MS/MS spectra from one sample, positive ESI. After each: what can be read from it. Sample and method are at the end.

spec = Spectrum(spectrum=1, z="1+", selectedIonMz=211.0942, mz=[211.0934, 99.0442, 193.0854, 175.1118, 135.0805, 109.0649, 95.0493, 193.1223, 153.0911, 151.1119, 123.0806, 133.1013, 169.1221, 165.0910, 105.0700, 93.0700, 151.0758, 95.0857, 122.0727, 85.0286, 107.0856, 147.1171], abundance=[1.000, 0.488, 0.258, 0.209, 0.205, 0.180, 0.178, 0.140, 0.136, 0.134, 0.115, 0.106, 0.090, 0.086, 0.085, 0.082, 0.080, 0.077, 0.071, 0.067, 0.065, 0.064], ann=["C9H16NaO4+ precursor", "C5H7O2+ loss of C4H9NaO2", "", "", "", "C7H9O+ loss of C2H7NaO3", "C6H7O+ loss of C3H9NaO3", "", "C9H13O2+ loss of H3NaO2", "", "", "", "", "", "C8H9+ loss of CH7NaO4", "C7H9+ loss of C2H7NaO4", "C9H11O2+ loss of H5NaO2", "C7H11+ loss of C2H5NaO4", "C8H10O+•", "C4H5O2+ loss of C5H11NaO2", "C8H11+ loss of CH5NaO4", ""])
Call: Ion formula C9H16NaO4+; adduct and structure open. Another ion of the same compound would help confirm this. (p = 0.96). RT 54 s.

spec = Spectrum(spectrum=2, z="1+", selectedIonMz=194.1177, mz=[194.1177, 135.0441, 99.0442, 85.0286, 127.0391, 176.1067, 136.0758, 159.0654, 107.0493, 162.0912, 145.0498, 97.0285, 129.0549, 171.0139, 113.0598, 148.0753, 141.0547, 158.0962, 176.0695], abundance=[1.000, 0.339, 0.102, 0.100, 0.086, 0.075, 0.063, 0.040, 0.028, 0.024, 0.024, 0.023, 0.023, 0.020, 0.019, 0.018, 0.017, 0.015, 0.015], ann=["C11H16NO2+ precursor", "C8H7O2+ loss of C3H9N", "C5H7O2+ loss of C6H9N", "C4H5O2+ loss of C7H11N", "", "C11H14NO+ loss of H2O", "C8H10NO+ loss of C3H6O", "", "C7H7O+ loss of C4H9NO", "C10H12NO+ loss of CH4O", "", "C5H5O2+ loss of C6H11N", "", "", "C6H9O2+ loss of C5H7N", "C9H10NO+ loss of C2H6O", "", "C11H12N+ loss of 2 H2O", ""])
Call: Ion formula C11H16NO2+; adduct and structure open. (p = 1.00). RT 58 s.

spec = Spectrum(spectrum=3, z="1+", selectedIonMz=250.1078, mz=[250.1077, 232.0979, 232.1332, 204.1018, 138.0549, 126.0549, 188.0708, 146.0961, 218.1010, 130.0503, 197.0807, 140.0710, 187.0970, 215.0931, 188.1072, 206.1170, 98.0599, 179.0704, 190.0863, 95.0492, 169.0859, 109.0649], abundance=[1.000, 0.127, 0.060, 0.047, 0.035, 0.027, 0.026, 0.023, 0.022, 0.022, 0.021, 0.020, 0.019, 0.018, 0.018, 0.017, 0.016, 0.015, 0.015, 0.013, 0.013, 0.013], ann=["C13H16NO4+ precursor", "C13H14NO3+ loss of H2O", "", "C12H14NO2+ loss of CH2O2", "C7H8NO2+ loss of C6H8O2", "C6H8NO2+ loss of C7H8O2", "C11H10NO2+ loss of C2H6O2", "C10H12N+ loss of C3H4O4", "", "C5H8NO3+ loss of C8H8O", "C10H13O4+ loss of C3H3N", "C7H10NO2+ loss of C6H6O2", "", "", "C12H14NO+ loss of CH2O3", "C12H16NO2+ loss of CO2", "C5H8NO+ loss of C8H8O3", "C10H11O3+ loss of C3H5NO", "C11H12NO2+ loss of C2H4O2", "C6H7O+ loss of C7H9NO3", "C9H13O3+ loss of C4H3NO", "C7H9O+ loss of C6H7NO3"])
Call: Ion formula C13H16NO4+; adduct and structure open. (p = 0.99). RT 61 s.

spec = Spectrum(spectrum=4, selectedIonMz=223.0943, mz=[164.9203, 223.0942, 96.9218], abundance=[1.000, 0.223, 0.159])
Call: Not annotated. RT 37 s.

spec = Spectrum(spectrum=5, z="1+", selectedIonMz=294.1552, mz=[262.1285, 276.1450, 221.1173, 102.0916, 138.0551, 258.1335, 244.1189, 160.0968, 124.0761, 108.0812, 126.0552, 161.0961, 116.0708, 226.1079, 98.0602, 84.0445, 88.0759, 112.0759, 111.0442, 148.0752, 86.0967, 203.1073], abundance=[1.000, 0.982, 0.701, 0.471, 0.427, 0.314, 0.313, 0.302, 0.275, 0.266, 0.221, 0.210, 0.189, 0.188, 0.170, 0.170, 0.166, 0.165, 0.161, 0.153, 0.148, 0.147], ann=["C11H20NO6+ loss of CH4O", "C12H22NO6+ loss of H2O", "", "C5H12NO+ loss of C7H12O6", "C7H8NO2+ loss of C5H16O5", "C12H20NO5+ loss of 2 H2O", "C11H18NO5+ loss of CH6O2", "C7H14NO3+ loss of C5H10O4", "C7H10NO+ loss of C5H14O6", "C7H10N+ loss of C5H14O7", "C6H8NO2+ loss of C6H16O5", "C11H13O+ loss of CH11NO6", "C5H10NO2+ loss of C7H14O5", "C11H16NO4+ loss of CH8O3", "C5H8NO+ loss of C7H16O6", "C4H6NO+", "C4H10NO+", "C6H10NO+ loss of C6H14O6", "C6H7O2+ loss of C6H17NO5", "C9H10NO+ loss of C3H14O6", "C5H12N+", ""])
Call: Likely formula C12H23NO7 ([M+H]+, ion C12H24NO7+). (p = 0.96). RT 56 s.

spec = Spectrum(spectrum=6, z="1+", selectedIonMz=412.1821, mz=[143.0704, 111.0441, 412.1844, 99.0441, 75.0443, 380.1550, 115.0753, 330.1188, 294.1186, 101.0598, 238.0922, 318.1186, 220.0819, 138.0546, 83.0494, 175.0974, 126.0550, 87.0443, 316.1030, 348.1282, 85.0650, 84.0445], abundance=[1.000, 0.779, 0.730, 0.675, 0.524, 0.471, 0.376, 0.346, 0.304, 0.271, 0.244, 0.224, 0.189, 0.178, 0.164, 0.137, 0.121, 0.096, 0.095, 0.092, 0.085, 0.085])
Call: Unassigned. RT 54 s.

spec = Spectrum(spectrum=7, z="1+", selectedIonMz=188.1647, mz=[188.1647, 112.1122, 86.0966, 115.0755, 170.1541, 128.0707, 97.0649, 84.0446, 130.1228, 85.0286, 126.0550, 130.0864, 111.0442, 170.1182, 152.1069, 170.0811, 83.0495, 114.0551], abundance=[1.000, 0.683, 0.489, 0.395, 0.282, 0.279, 0.197, 0.171, 0.097, 0.073, 0.062, 0.057, 0.046, 0.045, 0.042, 0.042, 0.041, 0.033], ann=["C10H22NO2+ precursor", "C7H14N+ loss of C3H8O2", "C5H12N+ loss of C5H10O2", "C6H11O2+ loss of C4H11N", "C10H20NO+ loss of H2O", "", "C6H9O+ loss of C4H13NO", "C4H6NO+ loss of C6H16O", "C7H16NO+ loss of C3H6O", "C4H5O2+ loss of C6H17N", "", "C6H12NO2+ loss of C4H10", "", "", "", "", "C5H7O+ loss of C5H15NO", ""])
Call: Likely formula C10H21NO2 ([M+H]+, ion C10H22NO2+). (p = 0.90). RT 57 s.

spec = Spectrum(spectrum=8, z="1+", selectedIonMz=200.1283, mz=[200.1279, 86.0966, 142.0864, 182.1175, 86.0602, 128.9508, 124.0508, 124.0758, 146.9613, 156.1385, 164.1070, 140.1070, 96.0809, 82.0654, 100.0759, 165.0907, 140.0704, 83.0495, 135.9451, 158.9612, 122.0962, 154.1225], abundance=[1.000, 0.480, 0.435, 0.324, 0.285, 0.152, 0.116, 0.107, 0.105, 0.097, 0.088, 0.085, 0.070, 0.066, 0.065, 0.057, 0.051, 0.047, 0.046, 0.046, 0.045, 0.042], ann=["C10H18NO3+ precursor", "C5H12N+ loss of C5H6O3", "C7H12NO2+ loss of C3H6O", "C10H16NO2+ loss of H2O", "C4H8NO+ loss of C6H10O2", "", "", "C7H10NO+ loss of C3H8O2", "", "C9H18NO+ loss of CO2", "C10H14NO+ loss of 2 H2O", "C8H14NO+ loss of C2H4O2", "C6H10N+ loss of C4H8O3", "C5H8N+ loss of C5H10O3", "C5H10NO+ loss of C5H8O2", "C10H13O2+ loss of H2O + NH3", "C7H10NO2+ loss of C3H8O", "C5H7O+ loss of C5H11NO2", "", "", "C8H12N+ loss of C2H6O3", "C9H16NO+ loss of CH2O2"])
Call: Ion formula C10H18NO3+; adduct and structure open. (p = 0.99). RT 57 s.

spec = Spectrum(spectrum=9, z="1+", selectedIonMz=206.1390, mz=[206.1385, 99.0441, 118.0863, 128.0706, 174.1126, 188.0914, 111.0441, 88.0759, 97.0283, 170.0812, 146.0813, 188.1281, 132.1017, 126.0549, 84.0445, 100.0758, 156.1018, 113.0595, 112.0756, 116.0705, 83.0494, 156.0652], abundance=[1.000, 0.417, 0.390, 0.307, 0.239, 0.234, 0.190, 0.181, 0.157, 0.154, 0.145, 0.145, 0.138, 0.127, 0.118, 0.108, 0.086, 0.084, 0.084, 0.082, 0.080, 0.078], ann=["C9H20NO4+ precursor", "C5H7O2+ loss of C4H13NO2", "C5H12NO2+ loss of C4H8O2", "C6H10NO2+ loss of C3H10O2", "C8H16NO3+ loss of CH4O", "", "C6H7O2+ loss of C3H13NO2", "C4H10NO+ loss of C5H10O3", "C5H5O2+ loss of C4H15NO2", "", "C6H12NO3+ loss of C3H8O", "C9H18NO3+ loss of H2O", "C6H14NO2+ loss of C3H6O2", "C6H8NO2+ loss of C3H12O2", "C4H6NO+ loss of C5H14O3", "C5H10NO+ loss of C4H10O3", "C8H14NO2+ loss of CH6O2", "C6H9O2+ loss of C3H11NO2", "C6H10NO+ loss of C3H10O3", "C5H10NO2+ loss of C4H10O2", "C5H7O+ loss of C4H13NO3", ""])
Call: Ion formula C9H20NO4+; adduct and structure open. (p = 1.00). RT 52 s.

spec = Spectrum(spectrum=10, z="1+", selectedIonMz=186.1491, mz=[186.1489, 128.1071, 86.0966, 113.0597, 95.0492, 157.1098, 88.0395, 168.1383, 168.1011, 126.0552, 109.0648, 128.0707, 98.0602, 116.1071, 126.0914, 112.0761, 168.0654, 86.0603, 144.0652, 140.1065, 140.0710, 85.0651], abundance=[1.000, 0.250, 0.128, 0.109, 0.069, 0.056, 0.037, 0.034, 0.029, 0.024, 0.020, 0.018, 0.014, 0.014, 0.014, 0.014, 0.014, 0.013, 0.012, 0.012, 0.011, 0.011], ann=["C10H20NO2+ precursor", "C7H14NO+ loss of C3H6O", "C5H12N+ loss of C5H8O2", "C6H9O2+ loss of C4H11N", "C6H7O+ loss of C4H13NO", "", "C3H6NO2+ loss of C7H14", "C10H18NO+ loss of H2O", "", "", "C7H9O+ loss of C3H11NO", "C6H10NO2+ loss of C4H10", "C5H8NO+ loss of C5H12O", "C6H14NO+ loss of C4H6O", "C7H12NO+ loss of C3H8O", "C6H10NO+ loss of C4H10O", "", "C4H8NO+ loss of C6H12O", "", "C8H14NO+ loss of C2H6O", "", "C5H9O+ loss of C5H11NO"])
Call: Ion formula C10H20NO2+; adduct and structure open. (p = 0.99). RT 60 s.

spec = Spectrum(spectrum=11, z="1+", selectedIonMz=158.1541, mz=[86.0965, 85.0649, 158.1540, 126.0914], abundance=[1.000, 0.729, 0.306, 0.044], ann=["C5H12N+ loss of C4H8O", "C5H9O+ loss of C4H11N", "C9H20NO+ precursor", ""])
Call: Likely formula C9H19NO ([M+H]+, ion C9H20NO+). (p = 0.95). RT 64 s.
Candidates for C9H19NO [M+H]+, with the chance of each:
  24% 5-(diethylamino)pentan-2-one, CCN(CC)CCCC(C)=O
  76% not listed

spec = Spectrum(spectrum=12, z="1+", selectedIonMz=310.1504, mz=[292.1391, 278.1241, 130.0865, 116.0707, 260.1128, 158.0813, 87.0442, 97.0287, 99.0441, 164.9209, 95.0492, 268.9684, 111.0434, 274.0921, 131.0706, 230.9355, 274.1275, 293.1130, 172.0971, 88.0760, 228.9383, 109.0648], abundance=[1.000, 0.627, 0.521, 0.332, 0.255, 0.216, 0.211, 0.190, 0.187, 0.174, 0.160, 0.159, 0.148, 0.146, 0.141, 0.134, 0.130, 0.126, 0.123, 0.117, 0.116, 0.115], ann=["C12H22NO7+ loss of H2O", "C11H20NO7+ loss of CH4O", "C6H12NO2+ loss of C6H12O6", "C5H10NO2+ loss of C7H14O6", "C11H18NO6+ loss of CH6O2", "C7H12NO3+ loss of C5H12O5", "C4H7O2+", "C5H5O2+", "C5H7O2+", "", "C6H7O+", "", "C6H7O2+ loss of C6H17NO6", "", "C6H11O3+ loss of C6H13NO5", "", "", "", "C8H14NO3+ loss of C4H10O5", "C4H10NO+", "", "C7H9O+"])
Call: Likely formula C12H23NO8 ([M+H]+, ion C12H24NO8+). (p = 0.91). RT 43 s.

spec = Spectrum(spectrum=13, z="1+", selectedIonMz=224.1290, mz=[224.1281, 165.0547, 93.0700, 121.0648, 79.0545, 97.0284, 91.0543, 119.0492, 85.0285, 95.0492, 157.0499, 171.0657, 139.0388], abundance=[1.000, 0.425, 0.324, 0.200, 0.096, 0.047, 0.044, 0.021, 0.021, 0.021, 0.019, 0.018, 0.017], ann=["C12H18NO3+ precursor", "C9H9O3+ loss of C3H9N", "C7H9+ loss of C5H9NO3", "C8H9O+ loss of C4H9NO2", "C6H7+ loss of C6H11NO3", "C5H5O2+ loss of C7H13NO", "C7H7+ loss of C5H11NO3", "C8H7O+ loss of C4H11NO2", "C4H5O2+ loss of C8H13NO", "C6H7O+ loss of C6H11NO2", "", "", "C7H7O3+ loss of C5H11N"])
Call: Ion formula C12H18NO3+; adduct and structure open. (p = 0.99). RT 41 s.

spec = Spectrum(spectrum=14, z="1+", selectedIonMz=195.1017, mz=[195.1011, 149.0963, 122.0727, 135.0805, 121.0650, 136.0475, 153.0914, 163.0754, 107.0855, 167.0813, 135.0441, 177.0658, 93.0700, 89.0598, 109.0649, 111.0806, 193.0652, 121.1012, 177.0878, 128.0424, 137.0596, 79.0544], abundance=[1.000, 0.140, 0.102, 0.059, 0.028, 0.027, 0.025, 0.024, 0.019, 0.019, 0.018, 0.016, 0.013, 0.013, 0.012, 0.012, 0.012, 0.011, 0.010, 0.010, 0.010, 0.009], ann=["C11H15O3+ precursor", "", "C8H10O+•", "", "C8H9O+ loss of C3H6O2", "", "C9H13O2+ loss of C2H2O", "C10H11O2+ loss of CH4O", "C8H11+ loss of C3H4O3", "", "C8H7O2+ loss of C3H8O", "", "C7H9+ loss of C4H6O3", "", "C7H9O+ loss of C4H6O2", "C7H11O+ loss of C4H4O2", "", "", "", "", "C8H9O2+ loss of C3H6O", "C6H7+ loss of C5H8O3"])
Call: Likely formula C11H14O3 ([M+H]+, ion C11H15O3+). (p = 0.94). RT 62 s.
Candidates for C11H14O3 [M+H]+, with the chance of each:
  15% Anisyl propionate, CCC(=O)OCc1ccc(OC)cc1
  85% not listed

spec = Spectrum(spectrum=15, z="1+", selectedIonMz=223.1334, mz=[123.0805, 101.0598, 223.1312, 149.0233, 205.1221], abundance=[1.000, 0.472, 0.080, 0.079, 0.065], ann=["", "C5H9O2+ loss of C8H10O", "C13H19O3+ precursor", "", "C13H17O2+ loss of H2O"])
Call: Ion formula C13H19O3+; adduct and structure open. (p = 1.00). RT 44 s.

spec = Spectrum(spectrum=16, z="1+", selectedIonMz=238.1440, mz=[238.1440, 179.0703, 178.0862, 119.0492, 91.0543, 220.0974, 107.0856, 147.0635, 220.1326, 88.0758, 192.1010, 166.1228, 105.0699, 206.0808], abundance=[1.000, 0.394, 0.367, 0.174, 0.073, 0.052, 0.045, 0.035, 0.033, 0.032, 0.024, 0.020, 0.017, 0.016], ann=["C13H20NO3+ precursor", "C10H11O3+ loss of C3H9N", "C10H12NO2+ loss of C3H8O", "C8H7O+ loss of C5H13NO2", "C7H7+ loss of C6H13NO3", "", "C8H11+ loss of C5H9NO3", "", "C13H18NO2+ loss of H2O", "C4H10NO+ loss of C9H10O2", "", "C10H16NO+ loss of C3H4O2", "C8H9+ loss of C5H11NO3", ""])
Call: Ion formula C13H20NO3+; adduct and structure open. (p = 1.00). RT 61 s.

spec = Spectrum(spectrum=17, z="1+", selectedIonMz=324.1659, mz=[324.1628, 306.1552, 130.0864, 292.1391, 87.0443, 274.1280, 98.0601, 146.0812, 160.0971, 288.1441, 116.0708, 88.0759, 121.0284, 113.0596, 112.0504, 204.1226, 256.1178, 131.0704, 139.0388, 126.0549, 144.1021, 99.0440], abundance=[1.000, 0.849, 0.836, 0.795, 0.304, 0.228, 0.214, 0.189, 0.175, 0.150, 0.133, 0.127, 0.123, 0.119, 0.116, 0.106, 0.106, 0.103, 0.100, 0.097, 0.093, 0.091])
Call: No annotation. RT 54 s.

spec = Spectrum(spectrum=18, z="1+", selectedIonMz=179.1068, mz=[179.1064, 161.0962, 85.0649, 122.0726, 89.0598, 81.0449, 136.0884, 121.0649, 137.0962, 117.0909, 101.0599, 95.0856, 133.1012, 119.0856, 135.0804, 93.0699, 105.0701, 83.0492, 91.0543, 99.0441, 109.0647, 95.0493], abundance=[1.000, 0.136, 0.051, 0.046, 0.045, 0.041, 0.036, 0.028, 0.020, 0.019, 0.015, 0.014, 0.013, 0.011, 0.011, 0.009, 0.009, 0.008, 0.007, 0.007, 0.007, 0.007], ann=["C11H15O2+ precursor", "C11H13O+ loss of H2O", "C5H9O+ loss of C6H6O", "C8H10O+•", "", "", "C9H12O+•", "C8H9O+ loss of C3H6O", "C9H13O+ loss of C2H2O", "", "C5H9O2+ loss of C6H6", "C7H11+ loss of C4H4O2", "", "C9H11+ loss of C2H4O2", "", "C7H9+ loss of C4H6O2", "C8H9+ loss of C3H6O2", "", "C7H7+ loss of C4H8O2", "C5H7O2+ loss of C6H8", "C7H9O+ loss of C4H6O", "C6H7O+ loss of C5H8O"])
Call: Likely formula C11H14O2 ([M+H]+, ion C11H15O2+). (p = 0.95). RT 63 s.

spec = Spectrum(spectrum=19, z="1+", selectedIonMz=202.1438, mz=[86.0966, 202.1436, 142.0863, 129.0546, 128.0705, 111.0441, 156.1016, 184.0961, 144.1017, 83.0492], abundance=[1.000, 0.451, 0.126, 0.096, 0.066, 0.056, 0.054, 0.052, 0.047, 0.047], ann=["C5H12N+ loss of C5H8O3", "C10H20NO3+ precursor", "C7H12NO2+ loss of C3H8O", "C6H9O3+ loss of C4H11N", "C6H10NO2+ loss of C4H10O", "C6H7O2+ loss of C4H13NO", "C8H14NO2+ loss of C2H6O", "", "C7H14NO2+ loss of C3H6O", "C5H7O+ loss of C5H13NO2"])
Call: Ion formula C10H20NO3+; adduct and structure open. Class: Carboxylic acids and derivatives. (p = 1.00). RT 62 s.

spec = Spectrum(spectrum=20, z="1+", selectedIonMz=449.2246, mz=[449.2250, 432.1986, 390.1878, 388.1724, 352.1505, 194.0805, 221.0926, 83.0604, 195.0650, 310.1392, 134.0602, 135.0443, 220.1085, 265.1190, 193.0973, 431.2122, 239.1037, 125.0714, 370.1627, 207.0776, 176.0706, 324.1559], abundance=[1.000, 0.307, 0.297, 0.209, 0.208, 0.146, 0.132, 0.111, 0.093, 0.091, 0.079, 0.077, 0.068, 0.067, 0.058, 0.057, 0.052, 0.048, 0.048, 0.047, 0.047, 0.045], ann=["C18H33N4O9+ precursor", "C18H30N3O9+ loss of NH3", "C16H28N3O8+ loss of C2H5NO", "C16H26N3O8+ loss of C2H7NO", "C16H22N3O6+ loss of C2H11NO3", "C10H12NO3+", "C11H13N2O3+", "C4H7N2+", "C10H11O4+", "", "C8H8NO+", "C8H7O2+", "C11H14N3O2+", "", "C10H13N2O2+", "", "C11H15N2O4+", "C6H9N2O+", "", "", "C10H10NO2+", "C15H22N3O5+ loss of C3H11NO4"])
Call: Formula only (level 4): ion C18H33N4O9+; adduct uncertain. RT 61 s.

spec = Spectrum(spectrum=21, z="1+", selectedIonMz=211.1330, mz=[99.0441, 95.0492, 135.0804, 109.0650, 175.1120, 153.0910, 169.1223, 193.1224, 151.1119, 133.1011, 211.1316, 93.0699, 95.0856, 147.1169, 107.0856, 119.0857, 105.0699, 123.0805, 151.0756, 84.9598, 147.0806, 165.0911], abundance=[1.000, 0.329, 0.314, 0.314, 0.305, 0.252, 0.248, 0.217, 0.197, 0.164, 0.145, 0.135, 0.134, 0.110, 0.096, 0.096, 0.094, 0.091, 0.083, 0.081, 0.068, 0.066], ann=["C5H7O2+ loss of C7H12O", "C6H7O+ loss of C6H12O2", "", "C7H9O+ loss of C5H10O2", "C12H15O+ loss of 2 H2O", "C9H13O2+ loss of C3H6O", "C10H17O2+ loss of C2H2O", "C12H17O2+ loss of H2O", "C10H15O+ loss of C2H4O2", "", "C12H19O3+ precursor", "C7H9+ loss of C5H10O3", "C7H11+ loss of C5H8O3", "C11H15+ loss of CH2O2 + H2O", "C8H11+ loss of C4H8O3", "C9H11+ loss of C3H8O3", "C8H9+ loss of C4H10O3", "", "C9H11O2+ loss of C3H8O", "", "C10H11O+ loss of C2H8O2", "C10H13O2+ loss of C2H6O"])
Call: Ion formula C12H19O3+; adduct and structure open. (p = 1.00). RT 34 s.

spec = Spectrum(spectrum=22, z="1+", selectedIonMz=308.0703, mz=[308.0705, 164.0707, 139.0323, 264.0802, 280.0752, 262.0645, 115.0326, 137.0948, 206.0271, 127.0324, 221.0383, 118.0651, 229.0847, 126.0551, 138.0551, 95.0604, 231.0997, 220.0541, 98.0059, 276.1459, 125.0710, 223.0541], abundance=[1.000, 0.146, 0.126, 0.120, 0.119, 0.118, 0.110, 0.074, 0.064, 0.063, 0.062, 0.061, 0.061, 0.047, 0.044, 0.042, 0.036, 0.035, 0.028, 0.024, 0.023, 0.023], ann=["C13H14N3O4S+ precursor", "C9H10NO2+ loss of C4H4N2O2S", "C6H7N2S+ loss of C7H7NO4", "C12H14N3O2S+ loss of CO2", "C12H14N3O3S+ loss of CO", "C12H12N3O2S+ loss of CH2O2", "C4H7N2S+ loss of C9H7NO4", "C7H11N3+•", "C10H8NO2S+ loss of C3H6N2O2", "C5H7N2S+ loss of C8H7NO4", "C10H9N2O2S+ loss of C3H5NO2", "C8H8N+ loss of C5H6N2O4S", "C12H11N3O2+•", "C6H8NO2+ loss of C7H6N2O2S", "C7H8NO2+ loss of C6H6N2O2S", "C5H7N2+", "C12H13N3O2+•", "C10H10N3OS+ loss of C3H4O3", "C4H4NS+", "", "C6H9N2O+ loss of C7H5NO3S", "C10H11N2O2S+ loss of C3H3NO2"])
Call: Likely formula C13H13N3O4S ([M+H]+, ion C13H14N3O4S+). (p = 0.71). RT 59 s.

spec = Spectrum(spectrum=23, z="1+", selectedIonMz=267.1593, mz=[209.1173, 99.0441, 249.1487, 267.1586, 231.1381, 191.1067, 149.0964, 189.1273, 109.0648, 167.1068, 123.0806, 107.0855, 121.1013, 171.1168, 173.0959, 145.1013, 95.0492, 125.0599, 207.1384, 131.0859, 105.0700, 101.0599], abundance=[1.000, 0.602, 0.579, 0.448, 0.442, 0.399, 0.339, 0.315, 0.302, 0.290, 0.231, 0.219, 0.214, 0.199, 0.197, 0.184, 0.184, 0.180, 0.174, 0.170, 0.170, 0.159], ann=["C12H17O3+ loss of C3H6O", "C5H7O2+ loss of C10H16O2", "C15H21O3+ loss of H2O", "C15H23O4+ precursor", "C15H19O2+ loss of 2 H2O", "C12H15O2+ loss of C3H8O2", "", "C13H17O+ loss of C2H6O3", "C7H9O+ loss of C8H14O3", "C10H15O2+ loss of C5H8O2", "", "C8H11+ loss of C7H12O4", "", "C13H15+ loss of C2H8O4", "C12H13O+ loss of C3H10O3", "C11H13+ loss of C4H10O4", "C6H7O+ loss of C9H16O3", "C7H9O2+ loss of C8H14O2", "C13H19O2+ loss of C2H4O2", "C10H11+ loss of C5H12O4", "C8H9+ loss of C7H14O4", "C5H9O2+ loss of C10H14O2"])
Call: Ion formula C15H23O4+; adduct and structure open. (p = 1.00). RT 32 s.

spec = Spectrum(spectrum=24, z="1+", selectedIonMz=232.1546, mz=[86.0966, 232.1546, 99.0441, 124.0393], abundance=[1.000, 0.808, 0.047, 0.045], ann=["C5H12N+ loss of C6H10O4", "C11H22NO4+ precursor", "C5H7O2+ loss of C6H15NO2", "C6H6NO2+ loss of C5H16O2"])
Call: Ion formula C11H22NO4+; adduct and structure open. Class: Carboxylic acids and derivatives. (p = 0.99). RT 63 s.

spec = Spectrum(spectrum=25, z="1+", selectedIonMz=160.1334, mz=[86.0965, 160.1332, 101.0598], abundance=[1.000, 0.288, 0.174], ann=["C5H12N+ loss of C3H6O2", "C8H18NO2+ precursor", "C5H9O2+ loss of C3H9N"])
Call: Ion formula C8H18NO2+; adduct and structure open. Class: Carboxylic acids and derivatives. (p = 1.00). RT 61 s.

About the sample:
Source given for the study: environmental samples
MS platform: Q Exactive
Preparation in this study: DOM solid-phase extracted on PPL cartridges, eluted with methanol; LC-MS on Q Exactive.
Extract: PPL solid-phase extraction, methanol
Setting: water depth 25 m
Material: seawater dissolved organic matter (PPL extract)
Data set: DOM - Patagonia Fjord
MassIVE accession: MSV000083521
